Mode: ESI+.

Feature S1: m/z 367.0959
69.045:11 (C3H5N2+)|87.026:12 (C4H7S+)|107.049:25 (C7H7O+)|113.035:10 (C4H5N2O2+)|114.037:25 (C5H8NS+)|122.060:8 (C7H8NO+)|128.053:16 (C6H10NS+)|133.028:9 (C8H5O2+)|143.064:7 (C6H11N2S+)|160.043:100 (C6H10NO2S+)|163.087:9 (C9H11N2O+)|174.059:11 (C7H12NO2S+)|183.059:13 (C8H11N2OS+)|189.070:91|190.073:8|191.082:11 (C10H11N2O2+)|243.113:8 (C14H15N2O2+)|323.106:18 (C15H19N2O4S+ (CO2 lost))
Annotation: Likely formula C16H18N2O6S ([M+H]+, ion C16H19N2O6S+). (p = 0.93). Elutes at 0.5 min.

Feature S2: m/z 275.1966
70.065:8 (C4H8N+)|84.081:28 (C5H10N+)|86.097:5 (C5H12N+)|95.060:10 (C5H7N2+)|112.076:5 (C6H10NO+)|112.087:8|124.112:11 (C8H14N+)|130.087:22 (C6H12NO2+)|138.055:9 (C7H8NO2+)|142.123:13 (C8H16NO+)|160.043:6|169.134:5 (C9H17N2O+)|187.144:12 (C9H19N2O2+ (C4H8O2 lost))|205.155:13 (C9H21N2O3+ (C4H6O lost))|239.176:5 (C13H23N2O2+ (2 H2O lost))|257.186:13 (C13H25N2O3+ (H2O lost))|258.076:7|275.197:100 (C13H27N2O4+ precursor)
Annotation: Likely formula C13H26N2O4 ([M+H]+, ion C13H27N2O4+). Class: Carboxylic acids and derivatives. (p = 0.93). Elutes at 0.5 min.
Chance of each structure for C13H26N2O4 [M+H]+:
  CCCC(=O)NC(CCCCNCC(C)O)C(=O)O (in silico): 0.13
  none of these: 0.87

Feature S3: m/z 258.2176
72.081:3 (C4H10N+)|84.081:6 (C5H10N+)|86.097:12 (C5H12N+)|100.076:60 (C5H10NO+)|101.079:3|114.092:36 (C6H12NO+)|115.095:3|128.107:18 (C7H14NO+)|130.087:5 (C6H12NO2+)|132.102:2 (C6H14NO2+)|142.123:7 (C8H16NO+)|197.129:6|213.124:4|223.060:2|241.191:5 (C13H25N2O2+ (NH3 lost))|242.150:9|243.134:3|258.218:100 (C13H28N3O2+ precursor)
Annotation: Likely formula C13H27N3O2 ([M+H]+, ion C13H28N3O2+). (p = 0.80). Elutes at 0.5 min.

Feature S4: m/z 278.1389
59.050:3 (C3H7O+)|70.065:21 (C4H8N+)|81.034:24 (C5H5O+)|84.081:5 (C5H10N+)|85.029:8 (C4H5O2+)|86.096:6 (C5H12N+)|87.044:3 (C4H7O2+)|97.028:11 (C5H5O2+)|113.060:11 (C6H9O2+)|116.071:4 (C5H10NO2+)|143.071:8 (C7H11O3+)|201.091:7 (C13H13O2+ (C2H7NO2 lost))|232.083:9|242.139:4|260.078:10|260.128:6 (C15H18NO3+ (H2O lost))|260.150:6|278.139:100 (C15H20NO4+ precursor)
Annotation: Likely formula C15H19NO4 ([M+H]+, ion C15H20NO4+). (p = 0.79). Elutes at 0.5 min.

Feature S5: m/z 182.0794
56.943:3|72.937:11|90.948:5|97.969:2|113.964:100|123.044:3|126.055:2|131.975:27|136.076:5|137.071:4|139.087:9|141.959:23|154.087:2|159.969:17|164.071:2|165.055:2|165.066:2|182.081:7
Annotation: Not annotated. Elutes at 0.6 min.

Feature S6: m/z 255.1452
70.065:14 (C4H8N+)|84.045:5 (C4H6NO+)|126.055:6 (C6H8NO2+)|130.050:5 (C5H8NO3+)|136.076:7 (C8H10NO+)|140.071:11 (C7H10NO2+)|142.050:6 (C6H8NO3+)|164.071:13 (C9H10NO2+ (C2H9N3O lost))|167.118:5 (C9H15N2O+ (C2H4N2O2 lost))|182.082:11 (C9H12NO3+ (C2H7N3 lost))|192.066:39|195.113:84 (C10H15N2O2+ (CH4N2O lost))|196.117:11|210.076:7|237.123:6|238.071:29|238.119:100 (C11H16N3O3+ (NH3 lost))|239.122:14
Annotation: Ion formula C11H19N4O3+; adduct and structure open. (p = 0.96). Elutes at 0.5 min.

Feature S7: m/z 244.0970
70.065:1 (C4H8N+)|86.097:1|98.097:1|108.044:9 (C6H6NO+)|109.048:1|122.060:6 (C7H8NO+)|123.044:13 (C7H7O2+)|124.048:1|126.055:5 (C6H8NO2+)|134.060:1 (C8H8NO+)|137.060:1|154.087:1|182.082:1|200.092:1|244.097:100 (C14H14NO3+ precursor)
Annotation: Ion formula C14H14NO3+; adduct and structure open. (p = 0.99). Elutes at 0.6 min.

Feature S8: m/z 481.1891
91.888:2|110.071:2|157.910:1|201.074:3|230.797:1|243.084:3|261.095:86 (C9H18NaO7+)|262.098:7|281.068:1|284.320:1|301.126:3|350.434:1|416.354:1|458.086:1|481.189:100 (C18H34NaO13+ precursor)
Annotation: Likely formula C18H34O13 ([M+Na]+, ion C18H34NaO13+). (p = 0.93). Elutes at 0.6 min.

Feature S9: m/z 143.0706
55.018:8 (C3H3O+ (C4H8O2 lost))|59.050:9 (C3H7O+ (C4H4O2 lost))|69.070:60 (C5H9+ (C2H2O3 lost))|70.065:9|72.081:11|79.054:16 (C6H7+ (CH2O2 + H2O lost))|84.960:45|85.029:53 (C4H5O2+ (C3H6O lost))|97.065:100 (C6H9O+ (CH2O2 lost))|98.060:67|98.096:13|100.112:14|102.970:7|114.115:34|120.024:12|122.019:6|125.060:7 (C7H9O2+ (H2O lost))|143.071:23 (C7H11O3+ precursor)
Annotation: Ion formula C7H11O3+; adduct and structure open. (p = 0.99). Elutes at 0.4 min.
Chance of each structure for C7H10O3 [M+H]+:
  5-(2-oxopropyl)oxolan-2-one, CC(=O)CC1CCC(=O)O1: 0.11
  none of these: 0.89

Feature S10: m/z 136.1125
57.070:1 (C4H9+ (C5H5N lost))|73.011:1|79.021:2|80.050:4 (C5H6N+ (C4H8 lost))|81.070:1 (C6H9+ (C3H5N lost))|91.054:4 (C7H7+ (C2H7N lost))|94.065:1 (C6H8N+ (C3H6 lost))|107.073:6 (C7H9N+•)|108.077:1|108.081:1 (C7H10N+ (C2H4 lost))|109.065:1|110.060:1|120.045:5|120.081:1 (C8H10N+ (CH4 lost))|121.029:1|121.089:1 (C8H11N+•)|128.951:1|136.112:100 (C9H14N+ precursor)
Annotation: Ion formula C9H14N+; adduct and structure open. (p = 0.97). Elutes at 0.5 min.

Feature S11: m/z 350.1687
70.065:6 (C4H8N+)|81.034:7 (C5H5O+)|86.097:2 (C5H12N+)|111.044:2 (C6H7O2+)|120.081:2 (C8H10N+)|136.076:5 (C8H10NO+)|139.013:2|139.039:2 (C7H7O3+)|147.077:2 (C5H11N2O3+)|150.929:2|184.836:2|187.108:6 (C8H15N2O3+)|207.216:2|246.302:2|290.148:10 (C13H21N3NaO3+ (C2H4O2 lost))|302.104:2|320.158:19 (C14H23N3NaO4+ (CH2O lost))|350.169:100 (C15H25N3NaO5+ precursor)
Annotation: Ion formula C15H25N3NaO5+; adduct and structure open. (p = 0.93). Elutes at 0.6 min.

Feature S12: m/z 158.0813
55.935:1|70.065:3 (C4H8N+ (C3H4O3 lost))|84.044:21 (C4H6NO+ (C3H6O2 lost))|85.048:1|98.060:2|100.076:13 (C5H10NO+ (C2H2O2 lost))|106.992:2|112.076:78 (C6H10NO+ (CH2O2 lost))|113.079:6|113.964:3|125.003:2|128.951:2|130.050:3|130.087:5 (C6H12NO2+ (CO lost))|140.071:2|158.081:100 (C7H12NO3+ precursor)
Annotation: Ion formula C7H12NO3+; adduct and structure open. (p = 1.00). Elutes at 0.5 min.

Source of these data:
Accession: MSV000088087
